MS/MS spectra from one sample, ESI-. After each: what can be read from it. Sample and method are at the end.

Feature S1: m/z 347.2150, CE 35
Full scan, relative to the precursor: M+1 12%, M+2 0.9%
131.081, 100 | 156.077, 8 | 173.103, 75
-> Ion formula C12H27N8O4-; adduct and structure open. Retention 12.6 min.

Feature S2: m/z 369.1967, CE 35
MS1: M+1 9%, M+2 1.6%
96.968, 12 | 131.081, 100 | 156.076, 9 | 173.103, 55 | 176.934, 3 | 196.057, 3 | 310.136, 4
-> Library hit: Arginine; C6H14N4O2; [2M+Na-2H]-; N=C(N)NCCCC(N)C(=O)O. Retention 12.8 min.

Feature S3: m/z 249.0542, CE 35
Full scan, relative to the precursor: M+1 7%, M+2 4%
86.023, 12 C3H4NO2- | 120.011, 8 C3H6NO2S- | 127.049, 4 | 127.087, 21 C6H11N2O- | 128.034, 100 | 137.023, 6 | 153.066, 6 | 171.076, 42 C7H11N2O3- (CH2O2S lost)
-> Level 2: gamma-Glutamylcysteine | C8H14N2O5S | [M-H]- | NC(CCC(O)=NC(CS)C(=O)O)C(=O)O. Retention 13.0 min.

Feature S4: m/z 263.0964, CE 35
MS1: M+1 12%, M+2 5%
147.066, 100 C7H7N4-
-> Likely formula C12H16N4OS ([M-H]-, ion C12H15N4OS-). Retention 16.8 min.

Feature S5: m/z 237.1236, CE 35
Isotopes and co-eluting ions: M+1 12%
166.053, 100 | 193.134, 10 C11H17N2O- (CO2 lost) | 237.124, 62 precursor
-> Ion C12H17N2O3-; neutral C12H18N2O3, RDBE 5; structure open. Retention 20.5 min.

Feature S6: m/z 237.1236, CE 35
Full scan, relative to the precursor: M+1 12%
166.053, 100 | 193.133, 7 C11H17N2O- (CO2 lost) | 237.124, 58 precursor
-> Ion C12H17N2O3-; neutral C12H18N2O3, RDBE 5; structure open. Retention 22.0 min.

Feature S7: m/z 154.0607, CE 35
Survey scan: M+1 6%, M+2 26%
67.029, 3 | 72.008, 5 | 81.044, 3 | 85.003, 4 | 93.044, 31 C5H5N2- (CH3NO2 lost) | 108.056, 4 C5H6N3- (CH2O2 lost) | 109.039, 5 | 110.059, 3 | 110.071, 13 | 127.025, 7 | 136.050, 6 | 136.990, 3 | 137.034, 39 | 154.061, 100 precursor
-> histidine, C6H9N3O2, [M-H]-, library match (level 2). SMILES NC(Cc1c[nH]cn1)C(=O)O. Retention 27.0 min.

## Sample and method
Species: Saccharomyces cerevisiae
MS platform: Thermo Q Exactive Orbitrap
Sample metadata: genotype: wild type; extract: 80% methanol; medium: yeast Synthetic Complete Medium; material: yeast cells
Data set: A pathogenic role for histone H3 copper reductase activity in a yeast model of Friedreich’s Ataxia
